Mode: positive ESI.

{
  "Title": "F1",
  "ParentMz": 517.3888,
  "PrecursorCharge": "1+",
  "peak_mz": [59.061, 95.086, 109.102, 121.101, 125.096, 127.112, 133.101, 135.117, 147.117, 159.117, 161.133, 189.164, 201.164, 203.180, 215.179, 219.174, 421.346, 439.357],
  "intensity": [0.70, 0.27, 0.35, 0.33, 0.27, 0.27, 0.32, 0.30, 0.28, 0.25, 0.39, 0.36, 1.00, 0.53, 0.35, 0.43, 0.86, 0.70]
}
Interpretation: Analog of 2a-Acetoxy-3,22-stictandione (CC(=O)OC1CC2(C)C(CCC3(C)C2CCC2C4(C)CCC(C)(C)C(=O)C4CCC23C)C(C)(C)C1=O); mass difference +18.0106, +H2O. That gives C32H53O5+. Suggests water added: a hydrated form, or a less dehydrated ion of the same compound. Treat the relationship as a lead only. Retention time: 51.5 min.
Peak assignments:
95.086: C7H11+
109.102: C8H13+
121.101: C9H13+
125.096: C8H13O+
127.112: C8H15O+
133.101: C10H13+
135.117: C10H15+
147.117: C11H15+
159.117: C12H15+
161.133: C12H17+
189.164: C14H21+
201.164: C15H21+
203.180: C15H23+
215.179: C16H23+
219.174: C15H23O+
421.346: C30H45O+ (C2H8O4 lost)
439.357: C30H47O2+ (C2H6O3 lost)

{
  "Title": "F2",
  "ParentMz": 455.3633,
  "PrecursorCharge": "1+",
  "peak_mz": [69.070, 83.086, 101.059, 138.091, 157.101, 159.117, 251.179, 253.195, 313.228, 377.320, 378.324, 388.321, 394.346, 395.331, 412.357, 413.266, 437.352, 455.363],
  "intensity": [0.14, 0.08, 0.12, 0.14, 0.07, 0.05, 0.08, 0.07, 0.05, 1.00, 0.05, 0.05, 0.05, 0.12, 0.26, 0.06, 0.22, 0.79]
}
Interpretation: Ion formula probably C29H47N2O2+. Retention time: 52.0 min.
Peak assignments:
69.070: C5H9+
83.086: C6H11+
101.059: C5H9O2+
138.091: C8H12NO+
157.101: C12H13+
159.117: C12H15+
251.179: C19H23+
313.228: C20H29N2O+
377.320: C28H41+ (CH6N2O2 lost)
388.321: C25H42NO2+ (C4H5N lost)
394.346: C28H44N+ (CH3NO2 lost)
395.331: C28H43O+ (CH4N2O lost)
412.357: C28H46NO+ (HNCO lost)
437.352: C29H45N2O+ (H2O lost)
455.363: C29H47N2O2+ precursor

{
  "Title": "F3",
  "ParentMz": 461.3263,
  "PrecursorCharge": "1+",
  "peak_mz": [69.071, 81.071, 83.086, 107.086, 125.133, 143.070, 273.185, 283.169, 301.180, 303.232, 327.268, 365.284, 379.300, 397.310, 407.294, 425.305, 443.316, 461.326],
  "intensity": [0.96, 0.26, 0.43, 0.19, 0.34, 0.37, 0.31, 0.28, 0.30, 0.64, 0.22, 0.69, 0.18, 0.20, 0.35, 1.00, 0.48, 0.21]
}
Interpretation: Ion formula C28H45O5+; adduct and structure open. Retention time: 53.7 min.
Peak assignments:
69.071: C5H9+
81.071: C6H9+
83.086: C6H11+
107.086: C8H11+
125.133: C9H17+
143.070: C7H11O3+
273.185: C18H25O2+
301.180: C19H25O3+
303.232: C20H31O2+
327.268: C23H35O+
365.284: C26H37O+ (C2H8O4 lost)
379.300: C27H39O+ (CH6O4 lost)
397.310: C27H41O2+ (CH2O2 + H2O lost)
407.294: C28H39O2+ (3 H2O lost)
425.305: C28H41O3+ (2 H2O lost)
443.316: C28H43O4+ (H2O lost)
461.326: C28H45O5+ precursor

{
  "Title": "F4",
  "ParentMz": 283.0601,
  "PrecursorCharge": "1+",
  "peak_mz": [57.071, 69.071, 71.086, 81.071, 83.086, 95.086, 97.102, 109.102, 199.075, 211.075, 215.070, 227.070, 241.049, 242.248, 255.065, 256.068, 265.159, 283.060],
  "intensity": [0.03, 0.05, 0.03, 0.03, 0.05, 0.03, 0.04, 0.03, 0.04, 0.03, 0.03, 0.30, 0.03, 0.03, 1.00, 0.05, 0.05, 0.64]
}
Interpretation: Ion formula C16H11O5+; adduct and structure open. Retention time: 52.2 min.
Peak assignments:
227.070: C14H11O3+ (C2O2 lost)
255.065: C15H11O4+ (CO lost)
283.060: C16H11O5+ precursor

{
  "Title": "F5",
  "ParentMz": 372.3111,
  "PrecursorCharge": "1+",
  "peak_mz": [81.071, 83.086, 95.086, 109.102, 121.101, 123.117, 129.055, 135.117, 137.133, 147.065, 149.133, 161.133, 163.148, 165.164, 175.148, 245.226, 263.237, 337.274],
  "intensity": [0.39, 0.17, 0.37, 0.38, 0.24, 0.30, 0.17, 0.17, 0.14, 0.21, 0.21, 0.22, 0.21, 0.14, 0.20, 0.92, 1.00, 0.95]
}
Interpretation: Ion formula C21H42NO4+; adduct and structure open. Retention time: 53.6 min.
Peak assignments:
81.071: C6H9+
83.086: C6H11+
95.086: C7H11+
109.102: C8H13+
121.101: C9H13+
123.117: C9H15+
129.055: C6H9O3+
135.117: C10H15+
137.133: C10H17+
147.065: C6H11O4+
149.133: C11H17+
161.133: C12H17+
163.148: C12H19+
165.164: C12H21+
175.148: C13H19+
245.226: C18H29+
263.237: C18H31O+
337.274: C21H37O3+ (H2O + NH3 lost)

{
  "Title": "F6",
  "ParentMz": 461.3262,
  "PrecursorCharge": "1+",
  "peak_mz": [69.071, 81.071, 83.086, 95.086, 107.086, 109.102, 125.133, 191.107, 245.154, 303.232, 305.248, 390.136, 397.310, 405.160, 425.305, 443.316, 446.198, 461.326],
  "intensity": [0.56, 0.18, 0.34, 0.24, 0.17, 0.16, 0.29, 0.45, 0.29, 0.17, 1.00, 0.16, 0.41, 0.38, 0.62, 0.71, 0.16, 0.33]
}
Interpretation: Ion formula C28H45O5+; adduct and structure open. Retention time: 51.1 min.
Peak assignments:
69.071: C5H9+
81.071: C6H9+
83.086: C6H11+
95.086: C7H11+
107.086: C8H11+
109.102: C8H13+
125.133: C9H17+
191.107: C12H15O2+
245.154: C16H21O2+
303.232: C20H31O2+
305.248: C20H33O2+
397.310: C27H41O2+ (CH2O2 + H2O lost)
425.305: C28H41O3+ (2 H2O lost)
443.316: C28H43O4+ (H2O lost)
461.326: C28H45O5+ precursor

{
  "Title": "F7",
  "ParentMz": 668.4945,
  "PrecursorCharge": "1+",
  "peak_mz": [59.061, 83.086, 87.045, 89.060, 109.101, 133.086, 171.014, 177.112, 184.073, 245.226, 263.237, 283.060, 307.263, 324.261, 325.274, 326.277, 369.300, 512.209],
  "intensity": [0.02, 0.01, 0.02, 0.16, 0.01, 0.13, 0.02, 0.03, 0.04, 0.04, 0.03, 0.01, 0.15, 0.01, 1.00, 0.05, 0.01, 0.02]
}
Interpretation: Likely formula C34H66O11 ([M+NH4]+, ion C34H70NO11+). Retention time: 50.9 min.
Peak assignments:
89.060: C4H9O2+
133.086: C6H13O3+
245.226: C18H29+
307.263: C20H35O2+
325.274: C20H37O3+

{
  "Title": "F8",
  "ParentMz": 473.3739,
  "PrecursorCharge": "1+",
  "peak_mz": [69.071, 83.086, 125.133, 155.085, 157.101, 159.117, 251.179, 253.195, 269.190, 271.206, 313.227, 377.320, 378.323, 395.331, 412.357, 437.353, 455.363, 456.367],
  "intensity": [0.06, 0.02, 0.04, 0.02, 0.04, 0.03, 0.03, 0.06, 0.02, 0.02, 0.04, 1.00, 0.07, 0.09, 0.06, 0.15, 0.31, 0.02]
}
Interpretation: Ion formula C29H49N2O3+; adduct and structure open. Likely class: Steroids and steroid derivatives. Retention time: 52.1 min.
Peak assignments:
69.071: C5H9+
253.195: C19H25+
377.320: C28H41+ (CH8N2O3 lost)
395.331: C28H43O+ (CH6N2O2 lost)
412.357: C28H46NO+ (CH3NO2 lost)
437.353: C29H45N2O+ (2 H2O lost)
455.363: C29H47N2O2+ (H2O lost)

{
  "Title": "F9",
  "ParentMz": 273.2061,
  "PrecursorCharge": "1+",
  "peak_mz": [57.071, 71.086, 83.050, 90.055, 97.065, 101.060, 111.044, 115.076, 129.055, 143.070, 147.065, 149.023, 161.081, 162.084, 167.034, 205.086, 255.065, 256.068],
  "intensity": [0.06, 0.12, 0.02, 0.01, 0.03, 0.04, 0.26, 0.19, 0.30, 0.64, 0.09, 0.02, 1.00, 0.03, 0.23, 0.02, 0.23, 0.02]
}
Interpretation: Likely formula C15H28O4 ([M+H]+, ion C15H29O4+). Likely class: Fatty Acyls. Retention time: 51.6 min.
Peak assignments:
57.071: C4H9+
71.086: C5H11+
111.044: C6H7O2+
115.076: C6H11O2+
129.055: C6H9O3+
143.070: C7H11O3+
147.065: C6H11O4+
161.081: C7H13O4+

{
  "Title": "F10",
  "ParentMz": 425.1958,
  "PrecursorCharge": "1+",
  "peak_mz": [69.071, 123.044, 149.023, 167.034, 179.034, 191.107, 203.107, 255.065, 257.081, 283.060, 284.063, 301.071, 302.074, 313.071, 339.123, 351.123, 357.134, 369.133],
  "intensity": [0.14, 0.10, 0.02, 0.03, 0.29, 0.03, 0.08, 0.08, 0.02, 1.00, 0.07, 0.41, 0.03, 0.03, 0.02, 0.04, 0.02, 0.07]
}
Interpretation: Ion formula C25H29O6+; adduct and structure open. Retention time: 51.5 min.
Peak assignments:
69.071: C5H9+
123.044: C7H7O2+
179.034: C9H7O4+
203.107: C13H15O2+
255.065: C15H11O4+
283.060: C16H11O5+
301.071: C16H13O6+
369.133: C21H21O6+ (C4H8 lost)

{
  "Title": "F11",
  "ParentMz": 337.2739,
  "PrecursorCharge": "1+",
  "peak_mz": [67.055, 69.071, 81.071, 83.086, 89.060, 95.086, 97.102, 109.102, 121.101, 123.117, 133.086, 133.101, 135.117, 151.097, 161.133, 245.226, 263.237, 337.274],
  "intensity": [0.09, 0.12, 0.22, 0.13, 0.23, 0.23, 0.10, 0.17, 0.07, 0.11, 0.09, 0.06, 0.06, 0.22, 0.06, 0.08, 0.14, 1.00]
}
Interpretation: Ion formula C21H37O3+; adduct and structure open. Retention time: 53.5 min.
Peak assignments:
67.055: C5H7+
69.071: C5H9+
81.071: C6H9+
83.086: C6H11+
95.086: C7H11+
97.102: C7H13+
109.102: C8H13+
121.101: C9H13+
123.117: C9H15+
133.101: C10H13+
135.117: C10H15+
161.133: C12H17+
245.226: C18H29+ (C3H8O3 lost)
263.237: C18H31O+ (C3H6O2 lost)
337.274: C21H37O3+ precursor

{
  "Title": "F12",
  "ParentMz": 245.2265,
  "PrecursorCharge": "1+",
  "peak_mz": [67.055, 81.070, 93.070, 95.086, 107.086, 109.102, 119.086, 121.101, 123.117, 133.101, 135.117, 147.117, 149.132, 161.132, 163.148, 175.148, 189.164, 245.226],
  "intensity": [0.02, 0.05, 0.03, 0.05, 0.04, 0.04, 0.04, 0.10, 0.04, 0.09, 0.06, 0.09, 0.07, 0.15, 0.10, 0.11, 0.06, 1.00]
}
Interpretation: Ion formula C18H29+; adduct and structure open. Retention time: 53.6 min.
Peak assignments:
67.055: C5H7+
81.070: C6H9+
93.070: C7H9+
95.086: C7H11+
107.086: C8H11+
109.102: C8H13+
119.086: C9H11+
121.101: C9H13+
123.117: C9H15+
133.101: C10H13+
135.117: C10H15+
147.117: C11H15+ (C7H14 lost)
149.132: C11H17+ (C7H12 lost)
161.132: C12H17+ (C6H12 lost)
163.148: C12H19+ (C6H10 lost)
175.148: C13H19+ (C5H10 lost)
189.164: C14H21+ (C4H8 lost)
245.226: C18H29+ precursor

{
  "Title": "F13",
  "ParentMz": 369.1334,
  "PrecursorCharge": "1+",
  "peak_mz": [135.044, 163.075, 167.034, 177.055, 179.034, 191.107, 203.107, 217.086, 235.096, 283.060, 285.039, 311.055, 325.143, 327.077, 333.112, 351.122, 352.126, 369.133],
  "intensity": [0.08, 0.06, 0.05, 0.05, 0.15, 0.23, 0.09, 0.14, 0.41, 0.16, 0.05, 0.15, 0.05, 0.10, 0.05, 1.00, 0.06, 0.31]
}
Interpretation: Ion formula C21H21O6+; adduct and structure open. Retention time: 51.5 min.
Peak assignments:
135.044: C8H7O2+
163.075: C10H11O2+
167.034: C8H7O4+
177.055: C10H9O3+
179.034: C9H7O4+
191.107: C12H15O2+
203.107: C13H15O2+
217.086: C13H13O3+
235.096: C13H15O4+
283.060: C16H11O5+ (C5H10O lost)
285.039: C15H9O6+ (C6H12 lost)
311.055: C17H11O6+ (C4H10 lost)
325.143: C20H21O4+ (CO2 lost)
333.112: C21H17O4+ (2 H2O lost)
351.122: C21H19O5+ (H2O lost)
369.133: C21H21O6+ precursor

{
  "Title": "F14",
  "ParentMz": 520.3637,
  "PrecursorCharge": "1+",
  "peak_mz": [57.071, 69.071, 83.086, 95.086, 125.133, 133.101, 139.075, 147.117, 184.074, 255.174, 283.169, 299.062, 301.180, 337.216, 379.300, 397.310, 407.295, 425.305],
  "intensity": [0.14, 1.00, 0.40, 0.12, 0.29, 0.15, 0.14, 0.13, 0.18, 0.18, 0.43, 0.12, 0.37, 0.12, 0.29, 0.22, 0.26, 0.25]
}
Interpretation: Ion formula C30H50NO6+; adduct and structure open. Likely class: Steroids and steroid derivatives. Retention time: 53.4 min.
Peak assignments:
57.071: C4H9+
69.071: C5H9+
83.086: C6H11+
95.086: C7H11+
125.133: C9H17+
133.101: C10H13+
139.075: C8H11O2+
147.117: C11H15+
184.074: C9H12O4+•
255.174: C18H23O+
283.169: C19H23O2+
301.180: C19H25O3+
379.300: C27H39O+
397.310: C27H41O2+
407.295: C28H39O2+
425.305: C28H41O3+ (C2H9NO3 lost)

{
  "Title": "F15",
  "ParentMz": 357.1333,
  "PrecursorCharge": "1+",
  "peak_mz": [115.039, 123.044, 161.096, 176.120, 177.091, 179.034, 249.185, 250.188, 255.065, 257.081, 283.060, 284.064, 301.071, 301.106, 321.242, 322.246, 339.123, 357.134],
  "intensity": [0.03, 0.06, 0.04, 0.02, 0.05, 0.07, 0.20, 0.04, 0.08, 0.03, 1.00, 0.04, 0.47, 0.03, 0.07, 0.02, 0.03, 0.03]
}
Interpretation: Likely formula C20H20O6 ([M+H]+, ion C20H21O6+). Retention time: 53.0 min.
Peak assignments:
123.044: C7H7O2+
177.091: C11H13O2+
179.034: C9H7O4+
255.065: C15H11O4+
283.060: C16H11O5+ (C4H10O lost)
301.071: C16H13O6+ (C4H8 lost)
357.134: C20H21O6+ precursor

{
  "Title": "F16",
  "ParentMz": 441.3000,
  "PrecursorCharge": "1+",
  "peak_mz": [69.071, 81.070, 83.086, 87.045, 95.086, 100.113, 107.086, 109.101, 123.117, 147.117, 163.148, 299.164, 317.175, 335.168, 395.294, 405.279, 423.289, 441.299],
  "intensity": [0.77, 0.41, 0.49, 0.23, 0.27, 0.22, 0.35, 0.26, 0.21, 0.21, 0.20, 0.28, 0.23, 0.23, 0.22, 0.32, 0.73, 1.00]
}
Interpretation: Formula only (level 4): ion C28H41O4+; adduct uncertain. Retention time: 52.6 min.
Peak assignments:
69.071: C5H9+
81.070: C6H9+
83.086: C6H11+
87.045: C4H7O2+
95.086: C7H11+
107.086: C8H11+
109.101: C8H13+
123.117: C9H15+
147.117: C11H15+
163.148: C12H19+
299.164: C19H23O3+
317.175: C19H25O4+
395.294: C27H39O2+ (CH2O2 lost)
405.279: C28H37O2+ (2 H2O lost)
423.289: C28H39O3+ (H2O lost)
441.299: C28H41O4+ precursor

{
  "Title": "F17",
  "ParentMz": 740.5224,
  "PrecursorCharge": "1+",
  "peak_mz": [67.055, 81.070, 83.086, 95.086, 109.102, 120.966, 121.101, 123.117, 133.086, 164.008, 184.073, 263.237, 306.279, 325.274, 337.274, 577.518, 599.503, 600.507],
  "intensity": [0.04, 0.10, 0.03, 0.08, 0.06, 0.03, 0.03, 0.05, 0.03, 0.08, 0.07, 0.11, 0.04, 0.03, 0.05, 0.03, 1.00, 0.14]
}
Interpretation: Ion formula C41H75NO8P+; adduct and structure open. Likely class: Glycerophospholipids. Retention time: 51.3 min.
Peak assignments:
67.055: C5H7+
81.070: C6H9+
95.086: C7H11+
109.102: C8H13+
123.117: C9H15+
184.073: C5H15NO4P+
263.237: C18H31O+
306.279: C20H36NO+
337.274: C21H37O3+
599.503: C39H67O4+

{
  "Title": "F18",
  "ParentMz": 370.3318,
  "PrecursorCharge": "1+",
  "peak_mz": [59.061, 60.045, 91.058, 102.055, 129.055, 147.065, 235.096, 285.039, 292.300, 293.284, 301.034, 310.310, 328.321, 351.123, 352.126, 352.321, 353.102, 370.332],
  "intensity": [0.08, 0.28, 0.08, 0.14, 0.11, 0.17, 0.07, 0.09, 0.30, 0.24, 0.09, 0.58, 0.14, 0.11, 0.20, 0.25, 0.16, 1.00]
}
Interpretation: Ion formula C22H44NO3+; adduct and structure open. Retention time: 52.4 min.
Peak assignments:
60.045: C2H6NO+
102.055: C4H8NO2+
129.055: C6H9O3+
292.300: C20H38N+ (C2H6O3 lost)
293.284: C20H37O+ (C2H7NO2 lost)
310.310: C20H40NO+ (C2H4O2 lost)
328.321: C20H42NO2+ (C2H2O lost)
352.321: C22H42NO2+ (H2O lost)
370.332: C22H44NO3+ precursor

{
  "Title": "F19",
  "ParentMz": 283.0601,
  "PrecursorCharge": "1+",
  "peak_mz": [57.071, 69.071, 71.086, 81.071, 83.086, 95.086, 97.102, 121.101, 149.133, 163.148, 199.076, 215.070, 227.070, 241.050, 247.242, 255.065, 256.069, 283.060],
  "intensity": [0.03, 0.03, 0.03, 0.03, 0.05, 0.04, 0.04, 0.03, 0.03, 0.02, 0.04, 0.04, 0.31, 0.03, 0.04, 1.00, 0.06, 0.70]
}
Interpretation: Ion formula C16H11O5+; adduct and structure open. Retention time: 50.9 min.
Peak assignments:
227.070: C14H11O3+ (C2O2 lost)
255.065: C15H11O4+ (CO lost)
283.060: C16H11O5+ precursor

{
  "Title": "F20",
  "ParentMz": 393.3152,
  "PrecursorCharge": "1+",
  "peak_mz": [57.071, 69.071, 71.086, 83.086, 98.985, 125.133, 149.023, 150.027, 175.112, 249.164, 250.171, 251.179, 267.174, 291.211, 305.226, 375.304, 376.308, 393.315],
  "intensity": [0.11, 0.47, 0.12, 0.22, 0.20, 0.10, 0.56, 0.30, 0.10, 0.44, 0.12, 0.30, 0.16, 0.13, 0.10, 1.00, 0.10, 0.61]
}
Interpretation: Ion formula C28H41O+; adduct and structure open. Retention time: 50.9 min.
Peak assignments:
57.071: C4H9+
69.071: C5H9+
71.086: C5H11+
83.086: C6H11+
125.133: C9H17+
175.112: C12H15O+
249.164: C19H21+
250.171: C19H22+•
251.179: C19H23+
267.174: C19H23O+
291.211: C22H27+
305.226: C23H29+ (C5H12O lost)
375.304: C28H39+ (H2O lost)
393.315: C28H41O+ precursor

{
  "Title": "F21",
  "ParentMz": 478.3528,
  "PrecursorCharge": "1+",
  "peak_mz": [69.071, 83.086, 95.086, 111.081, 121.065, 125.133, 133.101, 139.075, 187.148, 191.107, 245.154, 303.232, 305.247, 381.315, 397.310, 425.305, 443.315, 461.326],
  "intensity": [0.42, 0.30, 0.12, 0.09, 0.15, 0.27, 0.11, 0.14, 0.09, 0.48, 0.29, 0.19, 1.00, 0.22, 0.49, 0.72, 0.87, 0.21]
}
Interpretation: Ion formula C28H48NO5+; adduct and structure open. Retention time: 50.7 min.
Peak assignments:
69.071: C5H9+
83.086: C6H11+
95.086: C7H11+
111.081: C7H11O+
121.065: C8H9O+
125.133: C9H17+
133.101: C10H13+
139.075: C8H11O2+
187.148: C14H19+
191.107: C12H15O2+
245.154: C16H21O2+
303.232: C20H31O2+
305.247: C20H33O2+
381.315: C27H41O+ (CH7NO4 lost)
397.310: C27H41O2+ (CH7NO3 lost)
425.305: C28H41O3+ (2 H2O + NH3 lost)
443.315: C28H43O4+ (H2O + NH3 lost)

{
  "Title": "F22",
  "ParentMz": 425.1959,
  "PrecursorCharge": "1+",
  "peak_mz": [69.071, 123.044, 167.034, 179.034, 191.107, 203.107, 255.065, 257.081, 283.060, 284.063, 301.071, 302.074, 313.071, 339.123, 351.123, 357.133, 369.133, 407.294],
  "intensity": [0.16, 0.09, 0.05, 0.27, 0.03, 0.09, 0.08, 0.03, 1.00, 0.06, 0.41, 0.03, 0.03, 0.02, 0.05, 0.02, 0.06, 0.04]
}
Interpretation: Ion formula C25H29O6+; adduct and structure open. Retention time: 50.7 min.
Peak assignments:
69.071: C5H9+
123.044: C7H7O2+
167.034: C8H7O4+
179.034: C9H7O4+
203.107: C13H15O2+
255.065: C15H11O4+
283.060: C16H11O5+
301.071: C16H13O6+
351.123: C21H19O5+ (C4H10O lost)
369.133: C21H21O6+ (C4H8 lost)

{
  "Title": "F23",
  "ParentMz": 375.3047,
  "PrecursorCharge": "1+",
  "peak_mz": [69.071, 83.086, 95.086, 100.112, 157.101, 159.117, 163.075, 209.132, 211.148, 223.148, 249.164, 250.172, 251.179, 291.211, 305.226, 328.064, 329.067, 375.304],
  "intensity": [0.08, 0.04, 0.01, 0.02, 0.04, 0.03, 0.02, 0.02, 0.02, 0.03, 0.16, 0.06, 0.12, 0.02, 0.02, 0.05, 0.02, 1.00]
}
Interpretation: Ion formula C28H39+; adduct and structure open. Retention time: 51.0 min.
Peak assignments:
69.071: C5H9+
83.086: C6H11+
95.086: C7H11+
157.101: C12H13+
159.117: C12H15+
209.132: C16H17+
211.148: C16H19+
223.148: C17H19+
249.164: C19H21+
250.172: C19H22+•
251.179: C19H23+
291.211: C22H27+ (C6H12 lost)
305.226: C23H29+ (C5H10 lost)
375.304: C28H39+ precursor

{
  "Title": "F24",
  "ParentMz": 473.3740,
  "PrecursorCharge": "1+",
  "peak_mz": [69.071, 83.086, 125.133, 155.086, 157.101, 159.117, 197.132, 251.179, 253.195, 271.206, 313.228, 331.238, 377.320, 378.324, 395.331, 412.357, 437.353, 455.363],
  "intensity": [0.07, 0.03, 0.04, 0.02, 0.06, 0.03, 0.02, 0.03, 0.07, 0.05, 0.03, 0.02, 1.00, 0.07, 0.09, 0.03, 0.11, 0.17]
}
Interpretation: Ion formula C29H49N2O3+; adduct and structure open. Likely class: Steroids and steroid derivatives. Retention time: 53.2 min.
Peak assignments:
69.071: C5H9+
157.101: C12H13+
253.195: C19H25+
271.206: C19H27O+
377.320: C28H41+ (CH8N2O3 lost)
395.331: C28H43O+ (CH6N2O2 lost)
437.353: C29H45N2O+ (2 H2O lost)
455.363: C29H47N2O2+ (H2O lost)

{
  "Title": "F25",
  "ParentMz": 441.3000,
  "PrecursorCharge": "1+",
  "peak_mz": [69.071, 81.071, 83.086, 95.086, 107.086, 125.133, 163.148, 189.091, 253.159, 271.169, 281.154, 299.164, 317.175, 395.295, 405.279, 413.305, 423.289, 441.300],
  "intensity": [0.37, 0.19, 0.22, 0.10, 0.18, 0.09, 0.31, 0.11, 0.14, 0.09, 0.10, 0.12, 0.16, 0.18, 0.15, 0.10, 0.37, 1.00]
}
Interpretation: Ion formula C28H41O4+; adduct and structure open. Retention time: 53.2 min.
Peak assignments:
69.071: C5H9+
81.071: C6H9+
83.086: C6H11+
95.086: C7H11+
107.086: C8H11+
125.133: C9H17+
163.148: C12H19+
189.091: C12H13O2+
253.159: C18H21O+
271.169: C18H23O2+
281.154: C19H21O2+
299.164: C19H23O3+
317.175: C19H25O4+
395.295: C27H39O2+ (CH2O2 lost)
405.279: C28H37O2+ (2 H2O lost)
413.305: C27H41O3+ (CO lost)
423.289: C28H39O3+ (H2O lost)
441.300: C28H41O4+ precursor

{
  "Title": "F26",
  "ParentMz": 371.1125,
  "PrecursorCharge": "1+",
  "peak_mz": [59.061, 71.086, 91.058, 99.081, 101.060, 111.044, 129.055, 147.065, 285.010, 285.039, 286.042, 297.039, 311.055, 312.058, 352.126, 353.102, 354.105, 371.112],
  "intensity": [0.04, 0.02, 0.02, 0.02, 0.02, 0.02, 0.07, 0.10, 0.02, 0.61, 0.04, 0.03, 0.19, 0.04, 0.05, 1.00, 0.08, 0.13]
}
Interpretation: Likely formula C20H18O7 ([M+H]+, ion C20H19O7+). Likely class: Anthracenes. Retention time: 50.9 min.
Peak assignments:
129.055: C6H9O3+
147.065: C6H11O4+
285.039: C15H9O6+ (C5H10O lost)
311.055: C17H11O6+ (C3H8O lost)
353.102: C20H17O6+ (H2O lost)
371.112: C20H19O7+ precursor
Ranked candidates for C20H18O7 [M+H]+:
Norsolorinic acid, CCCCCC(=O)c1c(O)cc2c(c1O)C(=O)c1c(O)cc(O)cc1C2=O 0.36
5'-epi-averufanin, CC1CCCC(c2c(O)cc3c(c2O)C(=O)c2c(O)cc(O)cc2C3=O)O1 0.11
CC(O)CCC1COc2cc3c(c(O)c21)C(=O)c1c(O)cc(O)cc1C3=O 0.04
other 0.49

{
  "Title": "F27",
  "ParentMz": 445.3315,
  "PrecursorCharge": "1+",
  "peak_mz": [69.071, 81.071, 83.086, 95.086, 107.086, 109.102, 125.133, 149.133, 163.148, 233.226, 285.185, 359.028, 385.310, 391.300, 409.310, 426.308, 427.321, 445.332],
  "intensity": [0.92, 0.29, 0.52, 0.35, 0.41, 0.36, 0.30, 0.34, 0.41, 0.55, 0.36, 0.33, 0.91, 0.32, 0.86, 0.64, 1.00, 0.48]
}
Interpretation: Ion formula C28H45O4+; adduct and structure open. Retention time: 51.9 min.
Peak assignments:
69.071: C5H9+
81.071: C6H9+
83.086: C6H11+
95.086: C7H11+
107.086: C8H11+
109.102: C8H13+
125.133: C9H17+
149.133: C11H17+
163.148: C12H19+
233.226: C17H29+
285.185: C19H25O2+
385.310: C26H41O2+ (C2H4O2 lost)
391.300: C28H39O+ (3 H2O lost)
409.310: C28H41O2+ (2 H2O lost)
427.321: C28H43O3+ (H2O lost)
445.332: C28H45O4+ precursor

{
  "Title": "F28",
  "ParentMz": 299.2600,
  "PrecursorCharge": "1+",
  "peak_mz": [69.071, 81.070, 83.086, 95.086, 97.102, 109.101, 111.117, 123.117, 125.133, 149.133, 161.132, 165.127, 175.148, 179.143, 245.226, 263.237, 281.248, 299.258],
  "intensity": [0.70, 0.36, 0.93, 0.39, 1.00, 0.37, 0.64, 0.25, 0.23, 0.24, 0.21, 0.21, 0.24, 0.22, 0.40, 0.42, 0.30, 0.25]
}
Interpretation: Ion formula C18H35O3+; adduct and structure open. Retention time: 51.5 min.
Peak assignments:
69.071: C5H9+
81.070: C6H9+
83.086: C6H11+
95.086: C7H11+
97.102: C7H13+
109.101: C8H13+
111.117: C8H15+
123.117: C9H15+
125.133: C9H17+
149.133: C11H17+
161.132: C12H17+
245.226: C18H29+ (3 H2O lost)
263.237: C18H31O+ (2 H2O lost)
281.248: C18H33O2+ (H2O lost)
299.258: C18H35O3+ precursor

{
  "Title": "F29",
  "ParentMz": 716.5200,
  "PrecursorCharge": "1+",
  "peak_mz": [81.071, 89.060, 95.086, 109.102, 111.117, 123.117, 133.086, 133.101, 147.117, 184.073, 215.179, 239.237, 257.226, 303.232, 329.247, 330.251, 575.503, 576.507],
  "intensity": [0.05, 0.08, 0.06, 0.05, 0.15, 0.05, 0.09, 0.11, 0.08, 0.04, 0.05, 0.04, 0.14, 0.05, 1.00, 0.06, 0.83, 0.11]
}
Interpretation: Lipid: PE 34:2 (C39H74NO8P, [M+H]+). Retention time: 52.4 min.
Peak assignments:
81.071: C6H9+
95.086: C7H11+
109.102: C8H13+
111.117: C8H15+
123.117: C9H15+
133.101: C10H13+
147.117: C11H15+
215.179: C16H23+
239.237: C16H31O+
257.226: C19H29+
303.232: C20H31O2+
329.247: C22H33O2+
575.503: C37H67O4+

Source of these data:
Species: Aspergillus nidulans
Acquired on: Q Exactive
Preparation in this study: Organic solvent extracts of fungal cultures analysed by LC-MS/MS on a Q Exactive.
Strain: FGSC A4
Genotype: wild type
Extract: organic solvent extract
Dataset: Effect of HDAC inhibition on metabolome of Aspergillus nidulans and discovery of many aspercryptins
